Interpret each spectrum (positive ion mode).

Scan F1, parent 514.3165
strong (>30%): 100.112 [C6H14N+]
medium (5-30%): 83.086 [C6H11+] 119.086 [C9H11+] 514.316 [C30H44NO6+ precursor]
weak (<5%): 59.050 101.116 135.080 139.123 415.211
What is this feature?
Best ion formula, uncertain: C30H44NO6+. Confidence 0.81. Eluted at 2.1 min.

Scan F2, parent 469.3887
strong (>30%): 67.055 [C5H7+] 69.071 [C5H9+] 81.070 [C6H9+] 95.086 [C7H11+] 391.357 [C26H47O2+] 405.374 [C27H49O2+] 415.357 [C28H47O2+] 433.368 [C28H49O3+]
medium (5-30%): 57.071 [C4H9+] 71.086 [C5H11+] 80.949 83.086 [C6H11+] 85.102 [C6H13+] 93.070 [C7H9+] 97.102 [C7H13+] 109.102 [C8H13+] 119.086 [C9H11+] 123.117 [C9H15+] 217.018 416.360 434.369 451.377
Identity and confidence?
Ion C28H53O5+, likely [M+H]+ of C28H52O5; structure open. Confidence 0.78. Eluted at 6.8 min.

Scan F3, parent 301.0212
strong (>30%): 237.050 [C6H15NaO6P+] 301.021 [C8H16KNaO6P+ precursor]
medium (5-30%): 58.066 106.065 140.143 184.074 268.994
weak (<5%): 86.097 92.019 92.024 110.072 118.987 168.076 223.034 242.078 283.011
Identity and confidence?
Composition C8H16KNaO6P+; not identified further. Another ion of the same compound would help confirm this. Confidence 0.92. Eluted at 1.6 min.

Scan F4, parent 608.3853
strong (>30%): 89.060 [C4H9O2+] 133.086 [C6H13O3+] 217.018 591.357
medium (5-30%): 59.061 177.112 195.036 413.264 414.270 608.384 [C26H58NO14+ precursor]
Which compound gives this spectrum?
Composition C26H58NO14+; not identified further. Confidence 0.94. Eluted at 9.4 min.

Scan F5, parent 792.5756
strong (>30%): 184.073 [C5H15NO4P+]
medium (5-30%): 86.097 [C5H12N+] 125.000 [C2H6O4P+] 792.574 [C42H83NO10P+ precursor]
weak (<5%): 60.081
What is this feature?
Lipid PC 34:1;O2 (C42H82NO10P, [M+H]+); chains and positions are not fixed. Confidence 0.93. Eluted at 6.8 min.

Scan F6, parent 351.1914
strong (>30%): 86.097 [C5H12N+] 146.060 [C9H8NO+] 146.117 [C7H16NO2+] 178.086 [C10H12NO2+]
medium (5-30%): 57.071 [C4H9+] 134.097 [C9H12N+] 291.170 318.181 319.164 324.150
weak (<5%): 119.073 120.081 [C8H10N+] 144.102 179.090 206.082 234.124 319.189
What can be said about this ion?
Ion C18H27N2O5+, likely [M+H]+ of C18H26N2O5; structure open. Confidence 0.99. Eluted at 2.0 min.

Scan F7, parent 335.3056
strong (>30%): 67.055 [C5H7+] 81.070 [C6H9+] 95.086 [C7H11+] 109.102 [C8H13+] 123.117 [C9H15+] 275.273 [C20H35+] 292.300 [C20H38N+] 318.280 [C21H36NO+] 335.306 [C21H39N2O+ precursor]
medium (5-30%): 69.070 [C5H9+] 83.086 [C6H11+] 92.022 93.070 [C7H9+] 97.102 [C7H13+] 107.086 [C8H11+] 121.101 [C9H13+] 135.117 [C10H15+] 137.132 [C10H17+] 149.023 151.149 [C11H19+] 317.284 319.299
Which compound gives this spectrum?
Ion C21H39N2O+, likely [M+H]+ of C21H38N2O; structure open. Confidence 0.85. Eluted at 5.9 min.
Possible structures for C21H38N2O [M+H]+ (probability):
- CCCCCC=CCC=CCC=CCCCCCCCNC(N)=O (in silico) 0.14
- something else 0.86

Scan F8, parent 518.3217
strong (>30%): 86.097 [C5H12N+] 104.107 [C5H14NO+] 146.982 [C2H5NaO4P+] 313.274 459.248 518.322 [C24H50NNaO7P+ precursor]
medium (5-30%): 57.071 [C4H9+] 71.086 [C5H11+] 85.102 [C6H13+]
weak (<5%): 51.028 57.034 67.055 69.070 71.074 81.071 [C6H9+] 83.086 [C6H11+] 95.086 [C7H11+] 97.102 [C7H13+] 109.101 [C8H13+] 123.117 257.248 460.252
Identity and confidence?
Composition C24H50NNaO7P+; not identified further. Confidence 1.00. Eluted at 3.7 min.

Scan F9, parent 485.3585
strong (>30%): 102.092 [C5H12NO+] 184.170 [C11H22NO+] 485.358 [C26H49N2O6+ precursor]
medium (5-30%): 84.081 [C5H10N+] 92.024 302.195
weak (<5%): 53.927 53.929 81.071 92.018 123.117 [C9H15+] 128.107 [C7H14NO+] 202.107 [C9H16NO4+] 385.271 [C20H37N2O5+]
Annotation?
Ion C26H49N2O6+, likely [M+H]+ of C26H48N2O6; structure open. Confidence 0.97. Eluted at 1.6 min.
Possible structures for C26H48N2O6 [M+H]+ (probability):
- CC1(C)CC(OC(=O)CCC(=O)OC2CC(C)(C)N(CCO)C(C)(C)C2)CC(C)(C)N1CCO 0.49
- CCON1C(C)(C)CC(OC(=O)CCC(=O)OC2CC(C)(C)N(OCC)C(C)(C)C2)CC1(C)C 0.05
- something else 0.46

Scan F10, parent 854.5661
strong (>30%): 86.097 [C5H12N+] 146.982 [C2H5NaO4P+] 184.073 577.519 [C35H70NaO4+] 671.500 [C36H73NaO7P+] 854.567 [C48H82NNaO8P+ precursor]
medium (5-30%): 67.055 [C5H7+] 69.071 [C5H9+] 71.074 71.086 [C5H11+] 79.055 [C6H7+] 81.071 [C6H9+] 83.086 [C6H11+] 91.055 [C7H7+] 92.020 93.070 [C7H9+] 95.086 [C7H11+] 109.101 [C8H13+] 121.101 [C9H13+] 125.000 578.525 795.491
What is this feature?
Composition C48H82NNaO8P+; not identified further. Class: Glycerophospholipids. Confidence 0.94. Eluted at 13.2 min.

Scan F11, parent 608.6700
strong (>30%): 608.669 [C41H86NO+ precursor]
medium (5-30%): 590.660 [C41H84N+]
weak (<5%): 55.055 [C4H7+] 57.071 [C4H9+] 58.066 [C3H8N+] 69.071 [C5H9+] 71.086 [C5H11+] 83.086 [C6H11+] 85.102 [C6H13+] 89.060 97.102 [C7H13+] 284.331 285.335 338.378 591.659
Which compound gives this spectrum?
Composition C41H86NO+; not identified further. Confidence 0.99. Eluted at 14.3 min.

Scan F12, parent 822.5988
strong (>30%): 184.073
medium (5-30%): 86.097 [C5H12N+] 125.000 822.601 [C45H86NNaO8P+ precursor]
weak (<5%): 60.082 185.077
Which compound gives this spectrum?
Composition C45H86NNaO8P+; not identified further. Another ion of the same compound would help confirm this. Confidence 0.96. Eluted at 14.4 min.

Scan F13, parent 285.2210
strong (>30%): 267.211 [C20H27+] 285.222 [C20H29O+ precursor]
medium (5-30%): 67.055 [C5H7+] 69.071 [C5H9+] 81.070 [C6H9+] 92.023 95.086 [C7H11+] 109.102 [C8H13+] 116.968 121.101 [C9H13+] 133.101 [C10H13+] 145.101 [C11H13+] 149.133 [C11H17+] 159.116 [C12H15+] 169.101 [C13H13+] 193.003 211.148 [C16H19+] 215.180 [C16H23+] 227.179 229.195 [C17H25+] 257.225
weak (<5%): 225.164 [C17H21+]
What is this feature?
Composition C20H29O+; not identified further. Confidence 0.98. Eluted at 2.5 min.

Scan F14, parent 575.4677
strong (>30%): 67.055 [C5H7+] 81.071 [C6H9+] 97.102 [C7H13+] 125.096 [C8H13O+] 189.113 [C9H17O4+] 382.441 557.457 [C36H61O4+] 575.470 [C36H63O5+ precursor]
medium (5-30%): 55.055 [C4H7+] 69.071 [C5H9+] 83.086 [C6H11+] 92.023 93.070 [C7H9+] 95.086 [C7H11+] 107.086 [C8H11+] 109.101 [C8H13+] 135.117 [C10H15+] 161.133 [C12H17+] 279.231 387.362 [C27H47O+] 539.446 558.458
Which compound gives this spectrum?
Best ion formula, uncertain: C36H63O5+. Confidence 0.90. Eluted at 8.9 min.

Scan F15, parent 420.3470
strong (>30%): 100.112 [C6H14N+]
medium (5-30%): 59.050 [C3H7O+] 83.086 [C6H11+] 376.259
weak (<5%): 57.071 89.060 92.019 92.024 101.116
Identity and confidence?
Composition C26H46NO3+; not identified further. Confidence 0.96. Eluted at 2.5 min.
Possible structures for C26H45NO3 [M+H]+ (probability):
- CCCCCC(O)C=CC1CCC(=O)C1CCCCCCC(=O)NC1CCCCC1 (in silico) 0.11
- CCCCCC(O)C=CC1C(O)CC2C=C(CCCC(=O)N(C(C)C)C(C)C)CC21 0.07
- CCCCCC(O)C=CC1CCC(=O)C1CCCCCCC(=O)N1CCCCCC1 (in silico) 0.06
- CCCCCCCCCCCCCC1=C(OC)C(=O)C=C(NCCCCCC)C1=O 0.03
- something else 0.73

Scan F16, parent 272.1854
strong (>30%): 58.066 [C3H8N+] 272.185 [C14H26NO4+ precursor]
medium (5-30%): 81.070 [C6H9+] 84.082 [C5H10N+] 85.029 [C4H5O2+] 115.039 [C5H7O3+] 123.117 [C9H15+] 136.048 140.143 [C9H18N+] 159.027 226.082
weak (<5%): 76.076 92.021 128.070 [C6H10NO2+] 140.068 140.107 150.066 168.075 194.057 198.123 213.111
What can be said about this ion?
Ion C14H26NO4+, likely [M+H]+ of C14H25NO4; structure open. Confidence 0.93. Eluted at 1.8 min.
Possible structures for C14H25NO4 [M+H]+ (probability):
- COC(=O)CCC(=O)OC1CC(C)(C)NC(C)(C)C1 0.25
- CC1(C)CC(OC(=O)CCCC(=O)O)CC(C)(C)N1 0.23
- CC(CC(=O)OC1CC(C)(C)NC(C)(C)C1)C(=O)O 0.04
- something else 0.48

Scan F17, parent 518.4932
strong (>30%): 262.253 280.263 [C18H34NO+] 500.483 [C34H62NO+] 518.493 [C34H64NO2+ precursor]
medium (5-30%): 55.055 [C4H7+] 59.061 67.055 [C5H7+] 69.071 [C5H9+] 79.055 [C6H7+] 81.070 [C6H9+] 83.086 [C6H11+] 91.055 [C7H7+] 92.019 93.070 [C7H9+] 95.086 [C7H11+] 109.102 [C8H13+]
weak (<5%): 57.034 [C3H5O+] 92.025 107.086 [C8H11+] 121.102 [C9H13+] 263.257 501.484
Identity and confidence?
Ion C34H64NO2+, likely [M+H-H2O]+ of C34H65NO3; structure open. Confidence 0.90. Eluted at 11.2 min.

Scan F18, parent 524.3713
strong (>30%): 184.073 [C5H15NO4P+]
medium (5-30%): 86.097 [C5H12N+] 125.000 [C2H6O4P+] 524.371 [C26H55NO7P+ precursor]
weak (<5%): 60.082
Annotation?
Composition C26H55NO7P+; not identified further. Confidence 1.00. Eluted at 4.7 min.

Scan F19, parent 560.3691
strong (>30%): 104.107 [C5H14NO+] 217.018 501.295 [C24H47NaO7P+] 560.366 [C27H56NNaO7P+ precursor]
medium (5-30%): 86.097 [C5H12N+] 146.981 [C2H5NaO4P+] 355.320
weak (<5%): 57.071 [C4H9+] 60.082 [C3H10N+] 71.074 105.111 185.154 224.226 310.034 348.010 348.304 365.313 502.296 519.436
Identity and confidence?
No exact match. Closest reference: LPC 20:0 ([M+Na]+ 574.3843), shifted by -14.0157 (-CH2). So [M+Na]+ of C27H56NO7P. Most simply one CH2 fewer (demethylated form or lower homolog), position undetermined. The formula is firmer than the structure. Eluted at 5.6 min.

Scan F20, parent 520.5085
strong (>30%): 264.268 280.263 502.498 [C34H64NO+] 520.509 [C34H66NO2+ precursor]
medium (5-30%): 55.055 [C4H7+] 57.071 [C4H9+] 67.055 [C5H7+] 69.071 [C5H9+] 71.086 [C5H11+] 79.055 [C6H7+] 81.070 [C6H9+] 83.086 [C6H11+] 89.060 93.070 [C7H9+] 95.086 [C7H11+] 97.102 [C7H13+] 107.086 [C8H11+] 109.101 [C8H13+] 121.101 [C9H13+] 135.117 [C10H15+]
weak (<5%): 82.066 [C5H8N+] 503.500
Identity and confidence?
Composition C34H66NO2+; not identified further. Confidence 1.00. Eluted at 13.5 min.

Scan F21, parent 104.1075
strong (>30%): 104.107 [C5H14NO+ precursor]
medium (5-30%): 58.066 [C3H8N+ dimethyliminium] 60.082 [C3H10N+ protonated trimethylamine]
weak (<5%): 56.050 [C3H6N+] 61.029
What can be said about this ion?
Choline, C[N+](C)(C)CCO; C5H14NO, [M]+. No standard was run. Confidence 0.92. Eluted at 1.6 min.
Possible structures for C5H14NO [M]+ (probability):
- Choline, C[N+](C)(C)CCO 0.92
- something else 0.08

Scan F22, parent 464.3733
strong (>30%): 74.097 [C4H12N+] 81.071 [C6H9+] 93.070 [C7H9+] 95.086 [C7H11+] 107.086 [C8H11+] 163.148 [C12H19+] 205.159 [C14H21O+] 223.169 [C14H23O2+]
medium (5-30%): 57.070 [C4H9+] 60.082 [C3H10N+] 67.055 [C5H7+] 79.055 [C6H7+] 85.102 [C6H13+] 109.102 [C8H13+] 119.085 [C9H11+] 121.101 [C9H13+] 135.080 [C9H11O+] 135.117 [C10H15+] 171.138 [C10H19O2+] 187.148 429.335 447.344
What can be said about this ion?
Best ion formula, uncertain: C28H50NO4+. Confidence 0.50. Eluted at 6.0 min.

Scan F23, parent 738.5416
strong (>30%): 74.097 [C4H12N+] 76.076 [C3H10NO+] 361.273 378.277 [C19H41NO4P+]
medium (5-30%): 67.055 [C5H7+] 69.071 [C5H9+] 75.100 79.055 [C6H7+] 81.071 [C6H9+] 91.055 [C7H7+] 93.070 [C7H9+] 95.086 [C7H11+] 97.065 [C6H9O+] 105.070 [C8H9+] 107.086 [C8H11+] 119.086 [C9H11+] 121.101 [C9H13+] 133.101 [C10H13+] 203.179 280.299 362.275 597.525 [C40H69O3+]
Identity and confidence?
Best ion formula, uncertain: C42H77NO7P+. Eluted at 14.9 min.

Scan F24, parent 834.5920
strong (>30%): 236.237 [C16H30N+] 264.268 [C18H34N+] 492.478 [C32H62NO2+]
medium (5-30%): 82.066 [C5H8N+] 86.097 [C5H12N+] 92.022 184.073 [C9H12O4+•] 224.238 [C15H30N+] 237.241 252.266 254.247 282.280 [C18H36NO+] 474.465 493.481 514.456 697.522 698.526 816.579
weak (<5%): 81.071 95.086 265.273 515.462
Identity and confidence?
Ion C44H84NO13+, likely [M+H]+ of C44H83NO13; structure open. Class: Sphingolipids. Confidence 0.97. Eluted at 10.8 min.

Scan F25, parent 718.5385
strong (>30%): 577.519 [C37H69O4+]
medium (5-30%): 57.071 [C4H9+] 67.055 [C5H7+] 69.071 [C5H9+] 71.086 [C5H11+] 81.070 [C6H9+] 83.086 [C6H11+] 85.102 [C6H13+] 95.086 [C7H11+] 97.102 [C7H13+] 109.101 [C8H13+] 121.101 [C9H13+] 135.117 [C10H15+] 184.073 [C5H15NO4P+] 308.294 578.522
weak (<5%): 55.055 [C4H7+] 93.070 [C7H9+] 111.117 123.117 [C9H15+] 239.237 265.252
Identity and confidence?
Composition C39H77NO8P+; not identified further. Confidence 1.00. Eluted at 14.9 min.

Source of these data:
Source: Homo sapiens
Instrument: Q-Exactive MS
Study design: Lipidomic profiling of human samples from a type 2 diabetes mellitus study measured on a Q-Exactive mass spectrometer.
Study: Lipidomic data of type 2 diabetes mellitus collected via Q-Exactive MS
